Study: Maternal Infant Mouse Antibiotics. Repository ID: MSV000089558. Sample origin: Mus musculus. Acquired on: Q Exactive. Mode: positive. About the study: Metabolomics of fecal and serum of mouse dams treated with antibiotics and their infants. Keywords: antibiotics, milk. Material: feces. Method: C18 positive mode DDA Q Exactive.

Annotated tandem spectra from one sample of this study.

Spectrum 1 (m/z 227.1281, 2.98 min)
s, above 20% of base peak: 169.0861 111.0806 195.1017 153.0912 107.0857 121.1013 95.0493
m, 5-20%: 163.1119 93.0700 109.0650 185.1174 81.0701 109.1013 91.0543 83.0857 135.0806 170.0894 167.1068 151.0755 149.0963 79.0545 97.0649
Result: Ion C12H19O4+, likely [M+H]+ of C12H18O4; structure open. Estimated probability 0.93.
Fragment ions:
  195.1017 = C11H15O3+
  185.1174 = C10H17O3+
  169.0861 = C9H13O3+
  167.1068 = C10H15O2+
  163.1119 = C11H15O+
  153.0912 = C9H13O2+
  151.0755 = C9H11O2+
  149.0963 = C10H13O+
  135.0806 = C9H11O+
  111.0806 = C7H11O+
  109.1013 = C8H13+
  109.0650 = C7H9O+
  107.0857 = C8H11+
  97.0649 = C6H9O+
  95.0493 = C6H7O+
  93.0700 = C7H9+
  91.0543 = C7H7+
  83.0857 = C6H11+
  81.0701 = C6H9+
  79.0545 = C6H7+

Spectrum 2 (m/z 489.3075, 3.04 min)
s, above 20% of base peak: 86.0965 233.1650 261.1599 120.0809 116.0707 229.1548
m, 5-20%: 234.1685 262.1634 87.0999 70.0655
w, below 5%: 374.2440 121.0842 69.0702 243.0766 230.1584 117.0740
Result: Ion C26H41N4O5+, likely [M+H]+ of C26H40N4O5; structure open. Likely class: Polypeptides. Estimated probability 0.99.
Possible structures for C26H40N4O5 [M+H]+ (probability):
  CCC(C)C(N)C(=O)NC(Cc1ccccc1)C(=O)NC(C(=O)N1CCCC1C(=O)O)C(C)CC (in silico) (0.09)
  CCC(C)C(N)C(=O)NC(Cc1ccccc1)C(=O)NC(CC(C)C)C(=O)N1CCCC1C(=O)O (in silico) (0.03)
  CCC(C)C(NC(=O)C(Cc1ccccc1)NC(=O)C(N)CC(C)C)C(=O)N1CCCC1C(=O)O (in silico) (0.03)
  not listed (0.85)
Fragment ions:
  374.2440 = C21H32N3O3+
  261.1599 = C15H21N2O2+
  233.1650 = C14H21N2O+
  229.1548 = C11H21N2O3+
  120.0809 = C8H10N+
  116.0707 = C5H10NO2+
  86.0965 = C5H12N+
  70.0655 = C4H8N+

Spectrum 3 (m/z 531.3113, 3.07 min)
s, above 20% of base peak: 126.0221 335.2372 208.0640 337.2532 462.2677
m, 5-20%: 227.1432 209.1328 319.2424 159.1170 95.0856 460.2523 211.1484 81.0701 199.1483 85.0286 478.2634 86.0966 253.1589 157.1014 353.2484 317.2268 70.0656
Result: Tentative composition C26H47N2O7S+. Likely class: Steroids and steroid derivatives. Estimated probability 0.67.
Possible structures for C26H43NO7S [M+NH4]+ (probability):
  CC(CCC(=O)NCCS(=O)(=O)O)C1CCC2C3C(=O)C(O)C4CC(O)CCC4(C)C3CCC12C (in silico) (0.14)
  not listed (0.86)
Fragment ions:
  478.2634 = C26H40NO5S+
  460.2523 = C26H38NO4S+
  227.1432 = C16H19O+
  211.1484 = C16H19+
  208.0640 = C7H14NO4S+
  199.1483 = C15H19+
  159.1170 = C12H15+
  157.1014 = C12H13+
  126.0221 = C2H8NO3S+
  95.0856 = C7H11+
  86.0966 = C5H12N+
  85.0286 = C4H5O2+
  81.0701 = C6H9+
  70.0656 = C4H8N+

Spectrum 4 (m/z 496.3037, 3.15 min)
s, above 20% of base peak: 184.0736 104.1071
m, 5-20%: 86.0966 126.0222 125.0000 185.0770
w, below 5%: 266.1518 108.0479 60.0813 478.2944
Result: Ion C23H47NO8P+, likely [M+H]+ of C23H46NO8P; structure open. Likely class: Glycerophospholipids. Estimated probability 0.96.
Fragment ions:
  266.1518 = C11H25NO4P+
  184.0736 = C5H15NO4P+
  125.0000 = C2H6O4P+
  104.1071 = C5H14NO+
  86.0966 = C5H12N+

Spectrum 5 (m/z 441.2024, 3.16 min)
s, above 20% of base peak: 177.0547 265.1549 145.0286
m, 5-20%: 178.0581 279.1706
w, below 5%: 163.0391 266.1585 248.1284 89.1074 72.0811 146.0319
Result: Diferuloyl putrescine, C24H28N2O6, [M+H]+, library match (level 2). SMILES COc1cc(C=CC(=O)NCCCCNC(=O)C=Cc2ccc(O)c(OC)c2)ccc1O Regioisomers cannot be ruled out by MS2. Belongs to Phenols.
Fragment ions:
  265.1549 = C14H21N2O3+ (*NCCCCNC(=O)C=Cc1ccc(O)c(OC)c1)
  248.1284 = C14H18NO3+ (*CCCCNC(=O)C=Cc1ccc(O)c(OC)c1)
  177.0547 = C10H9O3+ feruloyl acylium
  145.0286 = C9H5O2+

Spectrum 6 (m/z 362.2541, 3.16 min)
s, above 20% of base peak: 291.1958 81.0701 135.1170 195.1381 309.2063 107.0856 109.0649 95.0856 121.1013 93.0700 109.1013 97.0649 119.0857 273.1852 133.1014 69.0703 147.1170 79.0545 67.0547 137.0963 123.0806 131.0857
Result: The ion is C18H36NO6+. Estimated probability 1.00.
Fragment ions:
  309.2063 = C18H29O4+
  291.1958 = C18H27O3+
  273.1852 = C18H25O2+
  195.1381 = C12H19O2+
  147.1170 = C11H15+
  137.0963 = C9H13O+
  135.1170 = C10H15+
  133.1014 = C10H13+
  131.0857 = C10H11+
  123.0806 = C8H11O+
  119.0857 = C9H11+
  109.1013 = C8H13+
  109.0649 = C7H9O+
  107.0856 = C8H11+
  97.0649 = C6H9O+
  95.0856 = C7H11+
  93.0700 = C7H9+
  81.0701 = C6H9+
  79.0545 = C6H7+
  69.0703 = C5H9+
  67.0547 = C5H7+

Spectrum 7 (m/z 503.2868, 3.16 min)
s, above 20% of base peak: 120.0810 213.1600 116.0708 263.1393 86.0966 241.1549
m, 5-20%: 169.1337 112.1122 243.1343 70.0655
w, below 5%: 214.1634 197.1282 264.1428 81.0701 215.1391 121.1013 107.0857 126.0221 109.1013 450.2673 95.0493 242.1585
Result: Ion C26H39N4O6+, likely [M+H]+ of C26H38N4O6; structure open. Estimated probability 0.92.
Fragment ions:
  263.1393 = C14H19N2O3+
  243.1343 = C11H19N2O4+
  241.1549 = C12H21N2O3+
  215.1391 = C10H19N2O3+
  213.1600 = C11H21N2O2+
  197.1282 = C10H17N2O2+
  169.1337 = C9H17N2O+
  120.0810 = C8H10N+
  116.0708 = C5H10NO2+
  112.1122 = C7H14N+
  86.0966 = C5H12N+
  81.0701 = C6H9+
  70.0655 = C4H8N+

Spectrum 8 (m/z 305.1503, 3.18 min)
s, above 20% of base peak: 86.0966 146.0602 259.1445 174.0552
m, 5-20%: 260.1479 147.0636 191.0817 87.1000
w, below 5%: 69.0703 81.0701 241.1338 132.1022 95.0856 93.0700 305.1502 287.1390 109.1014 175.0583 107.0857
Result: Ion C16H21N2O4+, likely [M+H]+ of C16H20N2O4; structure open. Likely class: Carboxylic acids and derivatives. Estimated probability 0.98.
Possible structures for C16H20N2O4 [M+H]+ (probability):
  CCC(C)C(NC(=O)CC1C(=O)Nc2ccccc21)C(=O)O (in silico) (0.19)
  not listed (0.81)
Fragment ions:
  305.1502 = precursor
  259.1445 = C15H19N2O2+
  191.0817 = C10H11N2O2+
  174.0552 = C10H8NO2+
  146.0602 = C9H8NO+
  86.0966 = C5H12N+
  81.0701 = C6H9+
  69.0703 = C5H9+

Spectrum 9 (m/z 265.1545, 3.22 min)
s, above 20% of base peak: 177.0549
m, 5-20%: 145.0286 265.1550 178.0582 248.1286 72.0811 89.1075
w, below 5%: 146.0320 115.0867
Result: [M+H]+ of Feruloylputrescine (C14H20N2O3); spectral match. COc1cc(C=CC(=O)NCCCCN)ccc1O Co-elutes with 5, which gives this ion as a fragment: possibly formed in the source.
Fragment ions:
  265.1550 = precursor
  248.1286 = C14H18NO3+
  177.0549 = C10H9O3+ feruloyl acylium
  145.0286 = C9H5O2+
  115.0867 = C5H11N2O+ (*C(=O)NCCCCN)
  89.1075 = C4H13N2+ (*NCCCCN)
  72.0811 = C4H10N+ (*CCCCN)

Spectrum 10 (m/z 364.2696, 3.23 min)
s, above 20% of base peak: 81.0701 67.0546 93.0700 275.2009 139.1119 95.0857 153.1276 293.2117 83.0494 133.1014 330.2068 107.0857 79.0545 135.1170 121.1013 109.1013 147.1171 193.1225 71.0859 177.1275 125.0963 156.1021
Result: The ion is C18H38NO6+. Estimated probability 1.00.
Fragment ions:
  293.2117 = C18H29O3+
  275.2009 = C18H27O2+
  193.1225 = C12H17O2+
  177.1275 = C12H17O+
  156.1021 = C8H14NO2+
  153.1276 = C10H17O+
  147.1171 = C11H15+
  139.1119 = C9H15O+
  135.1170 = C10H15+
  133.1014 = C10H13+
  125.0963 = C8H13O+
  109.1013 = C8H13+
  107.0857 = C8H11+
  95.0857 = C7H11+
  93.0700 = C7H9+
  83.0494 = C5H7O+
  81.0701 = C6H9+
  79.0545 = C6H7+
  71.0859 = C5H11+
  67.0546 = C5H7+

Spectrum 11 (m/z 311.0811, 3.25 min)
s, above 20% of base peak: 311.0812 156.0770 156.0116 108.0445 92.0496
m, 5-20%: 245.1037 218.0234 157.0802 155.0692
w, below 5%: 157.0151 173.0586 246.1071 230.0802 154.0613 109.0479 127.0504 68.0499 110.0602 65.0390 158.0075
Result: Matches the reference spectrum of Sulfadimethoxine. Formula C12H14N4O4S, ion [M+H]+, structure c1cc(N)ccc1S(=O)(=O)Nc1cc(OC)nc(OC)n1. Alternative with the same formula: Sulfadoxine (COc1ncnc(NS(=O)(=O)c2ccc(N)cc2)c1OC). Compound class: Benzene and substituted derivatives.
Fragment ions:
  311.0812 = precursor
  245.1037 = C12H13N4O2+
  218.0234 = C6H8N3O4S+
  156.0770 = C6H10N3O2+
  156.0116 = C6H6NO2S+
  154.0613 = C6H8N3O2+
  127.0504 = C5H7N2O2+
  110.0602 = C6H8NO+
  108.0445 = C6H6NO+
  92.0496 = C6H6N+
  65.0390 = C5H5+

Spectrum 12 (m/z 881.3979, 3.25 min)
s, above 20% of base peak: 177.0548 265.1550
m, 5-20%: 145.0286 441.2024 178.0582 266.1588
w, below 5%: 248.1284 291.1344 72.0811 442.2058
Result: The ion is C48H57N4O12+. Likely class: Cinnamic acids and derivatives. Estimated probability 0.97.
Possible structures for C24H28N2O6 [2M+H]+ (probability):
  Diferuloyl putrescine, COc1cc(C=CC(=O)NCCCCNC(=O)C=Cc2ccc(O)c(OC)c2)ccc1O (0.30)
  not listed (0.70)
Fragment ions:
  441.2024 = C24H29N2O6+
  265.1550 = C14H21N2O3+
  248.1284 = C14H18NO3+
  177.0548 = C10H9O3+
  145.0286 = C9H5O2+

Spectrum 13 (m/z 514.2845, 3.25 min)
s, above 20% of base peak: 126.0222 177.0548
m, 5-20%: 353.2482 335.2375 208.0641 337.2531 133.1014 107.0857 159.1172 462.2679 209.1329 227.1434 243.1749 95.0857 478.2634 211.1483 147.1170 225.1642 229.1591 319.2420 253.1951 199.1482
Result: Ion C26H44NO7S+, likely [M+H]+ of C26H43NO7S; structure open. Estimated probability 0.77.
Possible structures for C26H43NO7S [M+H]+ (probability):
  7-oxo-taurodeoxycholate, CC(CCC(=O)NCCS(=O)(=O)O)C1CCC2C3C(=O)CC4CC(O)CCC4(C)C3CC(O)C12C (0.11)
  CC(CCC(=O)NCCS(=O)(=O)O)C1CCC2C3C(=O)C(O)C4CC(O)CCC4(C)C3CCC12C (in silico) (0.06)
  not listed (0.83)
Fragment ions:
  478.2634 = C26H40NO5S+
  353.2482 = C24H33O2+
  337.2531 = C24H33O+
  335.2375 = C24H31O+
  319.2420 = C24H31+
  253.1951 = C19H25+
  243.1749 = C17H23O+
  229.1591 = C16H21O+
  227.1434 = C16H19O+
  225.1642 = C17H21+
  211.1483 = C16H19+
  209.1329 = C16H17+
  208.0641 = C7H14NO4S+
  199.1482 = C15H19+
  177.0548 = C10H9O3+
  159.1172 = C12H15+
  147.1170 = C11H15+
  133.1014 = C10H13+
  126.0222 = C2H8NO3S+
  107.0857 = C8H11+
  95.0857 = C7H11+

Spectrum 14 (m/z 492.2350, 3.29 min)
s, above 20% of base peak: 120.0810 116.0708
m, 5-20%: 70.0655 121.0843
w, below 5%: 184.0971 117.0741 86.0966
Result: The ion is C24H34N3O8+. Likely class: Carboxylic acids and derivatives. Estimated probability 0.99.
Fragment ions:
  120.0810 = C8H10N+
  116.0708 = C5H10NO2+
  70.0655 = C4H8N+

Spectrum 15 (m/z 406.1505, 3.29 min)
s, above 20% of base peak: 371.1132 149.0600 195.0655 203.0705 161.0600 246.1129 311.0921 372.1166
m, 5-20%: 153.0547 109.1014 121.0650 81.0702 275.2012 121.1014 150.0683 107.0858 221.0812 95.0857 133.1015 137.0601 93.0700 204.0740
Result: The ion is C20H24NO8+. Estimated probability 0.97.
Fragment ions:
  371.1132 = C20H19O7+
  311.0921 = C18H15O5+
  246.1129 = C14H16NO3+
  221.0812 = C12H13O4+
  203.0705 = C12H11O3+
  195.0655 = C10H11O4+
  161.0600 = C10H9O2+
  153.0547 = C8H9O3+
  149.0600 = C9H9O2+
  137.0601 = C8H9O2+
  133.1015 = C10H13+
  121.0650 = C8H9O+
  109.1014 = C8H13+
  107.0858 = C8H11+
  95.0857 = C7H11+
  93.0700 = C7H9+
  81.0702 = C6H9+

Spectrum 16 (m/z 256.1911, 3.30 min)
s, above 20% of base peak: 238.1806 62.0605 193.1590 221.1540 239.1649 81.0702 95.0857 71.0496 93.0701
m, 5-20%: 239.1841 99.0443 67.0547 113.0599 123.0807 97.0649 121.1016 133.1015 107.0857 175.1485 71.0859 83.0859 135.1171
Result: The ion is C14H26NO3+. Estimated probability 0.97.
Fragment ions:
  239.1649 = C14H23O3+
  238.1806 = C14H24NO2+
  221.1540 = C14H21O2+
  193.1590 = C13H21O+
  175.1485 = C13H19+
  135.1171 = C10H15+
  133.1015 = C10H13+
  123.0807 = C8H11O+
  113.0599 = C6H9O2+
  107.0857 = C8H11+
  99.0443 = C5H7O2+
  97.0649 = C6H9O+
  95.0857 = C7H11+
  93.0701 = C7H9+
  83.0859 = C6H11+
  81.0702 = C6H9+
  71.0859 = C5H11+
  71.0496 = C4H7O+
  67.0547 = C5H7+
  62.0605 = C2H8NO+

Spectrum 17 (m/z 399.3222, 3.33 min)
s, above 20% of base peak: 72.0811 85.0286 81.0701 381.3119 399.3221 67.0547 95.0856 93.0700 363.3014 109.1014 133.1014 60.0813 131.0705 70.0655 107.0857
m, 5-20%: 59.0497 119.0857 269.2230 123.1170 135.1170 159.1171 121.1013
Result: Ion C22H43N2O4+, likely [M+H]+ of C22H42N2O4; structure open. Estimated probability 0.86.
Fragment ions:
  399.3221 = precursor
  381.3119 = C22H41N2O3+
  363.3014 = C22H39N2O2+
  269.2230 = C15H29N2O2+
  159.1171 = C12H15+
  135.1170 = C10H15+
  133.1014 = C10H13+
  131.0705 = C6H11O3+
  123.1170 = C9H15+
  119.0857 = C9H11+
  109.1014 = C8H13+
  107.0857 = C8H11+
  95.0856 = C7H11+
  93.0700 = C7H9+
  85.0286 = C4H5O2+
  81.0701 = C6H9+
  72.0811 = C4H10N+
  70.0655 = C4H8N+
  67.0547 = C5H7+
  60.0813 = C3H10N+
  59.0497 = C3H7O+

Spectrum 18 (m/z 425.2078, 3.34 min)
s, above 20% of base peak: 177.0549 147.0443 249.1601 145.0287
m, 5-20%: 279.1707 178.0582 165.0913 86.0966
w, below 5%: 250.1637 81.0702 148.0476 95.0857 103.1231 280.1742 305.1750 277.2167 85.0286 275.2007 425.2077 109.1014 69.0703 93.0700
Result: Ion C24H29N2O5+, likely [M+H]+ of C24H28N2O5; structure open. Likely class: Cinnamic acids and derivatives. Estimated probability 0.96.
Possible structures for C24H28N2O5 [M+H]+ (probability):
  COc1cc(C=CC(=O)NCCCCCNC(=O)C=Cc2ccc(O)cc2)ccc1O (in silico) (0.22)
  not listed (0.78)
Fragment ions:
  425.2077 = precursor
  279.1707 = C15H23N2O3+
  249.1601 = C14H21N2O2+
  177.0549 = C10H9O3+
  165.0913 = C10H13O2+
  147.0443 = C9H7O2+
  145.0287 = C9H5O2+
  86.0966 = C5H12N+

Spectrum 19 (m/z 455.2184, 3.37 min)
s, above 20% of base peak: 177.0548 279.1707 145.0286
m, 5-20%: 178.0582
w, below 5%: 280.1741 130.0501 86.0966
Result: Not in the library, but it fragments like Diferuloyl putrescine (COc1cc(C=CC(=O)NCCCCNC(=O)C=Cc2ccc(O)c(OC)c2)ccc1O) offset by +14.0157 = +CH2. Ion C25H31N2O6+, neutral C25H30N2O6. Suggests one more CH2 (methylated form or homolog). The link is tentative.
Fragment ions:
  279.1707 = C15H23N2O3+
  177.0548 = C10H9O3+
  145.0286 = C9H5O2+

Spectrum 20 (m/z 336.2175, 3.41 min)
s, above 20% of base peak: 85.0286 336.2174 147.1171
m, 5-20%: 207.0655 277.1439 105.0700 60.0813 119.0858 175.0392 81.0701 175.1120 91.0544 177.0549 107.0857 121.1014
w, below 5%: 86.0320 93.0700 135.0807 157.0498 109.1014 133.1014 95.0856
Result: The ion is C19H30NO4+. Likely class: Fatty Acyls. Estimated probability 1.00.
Fragment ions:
  336.2174 = precursor
  277.1439 = C16H21O4+
  207.0655 = C11H11O4+
  177.0549 = C10H9O3+
  175.1120 = C12H15O+
  175.0392 = C10H7O3+
  157.0498 = C7H9O4+
  147.1171 = C11H15+
  135.0807 = C9H11O+
  133.1014 = C10H13+
  119.0858 = C9H11+
  109.1014 = C8H13+
  107.0857 = C8H11+
  105.0700 = C8H9+
  95.0856 = C7H11+
  93.0700 = C7H9+
  91.0544 = C7H7+
  85.0286 = C4H5O2+
  81.0701 = C6H9+
  60.0813 = C3H10N+

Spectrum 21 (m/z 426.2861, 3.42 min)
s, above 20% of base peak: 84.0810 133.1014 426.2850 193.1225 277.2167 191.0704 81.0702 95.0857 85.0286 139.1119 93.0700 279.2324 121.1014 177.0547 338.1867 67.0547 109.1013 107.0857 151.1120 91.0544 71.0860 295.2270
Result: Lipid: CAR 16:3;O2 (C23H39NO6, [M+H]+). The places of the oxygens and of any double bond are not determined.
Fragment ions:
  426.2850 = precursor
  295.2270 = C18H31O3+
  279.2324 = C18H31O2+
  277.2167 = C18H29O2+
  193.1225 = C12H17O2+
  191.0704 = C11H11O3+
  177.0547 = C10H9O3+
  151.1120 = C10H15O+
  139.1119 = C9H15O+
  133.1014 = C10H13+
  109.1013 = C8H13+
  107.0857 = C8H11+
  95.0857 = C7H11+
  93.0700 = C7H9+
  91.0544 = C7H7+
  85.0286 = C4H5O2+
  84.0810 = C5H10N+
  81.0702 = C6H9+
  71.0860 = C5H11+
  67.0547 = C5H7+

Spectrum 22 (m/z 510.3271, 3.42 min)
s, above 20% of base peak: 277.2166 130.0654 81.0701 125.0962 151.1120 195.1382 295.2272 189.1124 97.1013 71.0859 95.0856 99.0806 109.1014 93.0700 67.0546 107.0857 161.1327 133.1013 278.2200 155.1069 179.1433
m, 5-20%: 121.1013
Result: The ion is C24H48NO10+. Estimated probability 0.90.
Fragment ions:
  277.2166 = C18H29O2+
  195.1382 = C12H19O2+
  189.1124 = C9H17O4+
  179.1433 = C12H19O+
  161.1327 = C12H17+
  155.1069 = C9H15O2+
  151.1120 = C10H15O+
  133.1013 = C10H13+
  125.0962 = C8H13O+
  109.1014 = C8H13+
  107.0857 = C8H11+
  99.0806 = C6H11O+
  97.1013 = C7H13+
  95.0856 = C7H11+
  93.0700 = C7H9+
  81.0701 = C6H9+
  71.0859 = C5H11+
  67.0546 = C5H7+

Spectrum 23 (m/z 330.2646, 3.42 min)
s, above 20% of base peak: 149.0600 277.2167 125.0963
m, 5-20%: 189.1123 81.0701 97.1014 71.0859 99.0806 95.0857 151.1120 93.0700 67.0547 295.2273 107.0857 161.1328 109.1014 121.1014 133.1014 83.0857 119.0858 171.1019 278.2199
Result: The ion is C18H36NO4+. Estimated probability 0.99.
Fragment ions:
  295.2273 = C18H31O3+
  277.2167 = C18H29O2+
  189.1123 = C9H17O4+
  171.1019 = C9H15O3+
  161.1328 = C12H17+
  151.1120 = C10H15O+
  149.0600 = C9H9O2+
  133.1014 = C10H13+
  125.0963 = C8H13O+
  119.0858 = C9H11+
  109.1014 = C8H13+
  107.0857 = C8H11+
  99.0806 = C6H11O+
  97.1014 = C7H13+
  95.0857 = C7H11+
  93.0700 = C7H9+
  83.0857 = C6H11+
  81.0701 = C6H9+
  71.0859 = C5H11+
  67.0547 = C5H7+

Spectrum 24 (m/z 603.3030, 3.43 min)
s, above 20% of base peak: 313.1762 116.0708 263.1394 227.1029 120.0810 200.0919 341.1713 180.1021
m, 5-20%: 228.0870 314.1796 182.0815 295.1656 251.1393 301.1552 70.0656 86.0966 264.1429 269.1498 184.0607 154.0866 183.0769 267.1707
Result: Ion C30H43N4O9+, likely [M+H]+ of C30H42N4O9; structure open. Estimated probability 0.94.
Fragment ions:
  341.1713 = C16H25N2O6+
  313.1762 = C15H25N2O5+
  301.1552 = C17H21N2O3+
  295.1656 = C15H23N2O4+
  269.1498 = C13H21N2O4+
  267.1707 = C14H23N2O3+
  263.1394 = C14H19N2O3+
  251.1393 = C13H19N2O3+
  228.0870 = C10H14NO5+
  227.1029 = C10H15N2O4+
  200.0919 = C9H14NO4+
  184.0607 = C8H10NO4+
  183.0769 = C8H11N2O3+
  182.0815 = C9H12NO3+
  180.1021 = C10H14NO2+
  154.0866 = C8H12NO2+
  120.0810 = C8H10N+
  116.0708 = C5H10NO2+
  86.0966 = C5H12N+
  70.0656 = C4H8N+

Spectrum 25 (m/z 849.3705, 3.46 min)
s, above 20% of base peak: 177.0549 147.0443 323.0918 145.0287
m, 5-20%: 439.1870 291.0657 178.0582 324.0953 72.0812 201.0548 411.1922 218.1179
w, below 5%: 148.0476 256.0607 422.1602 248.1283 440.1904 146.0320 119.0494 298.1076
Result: No confident match or formula.
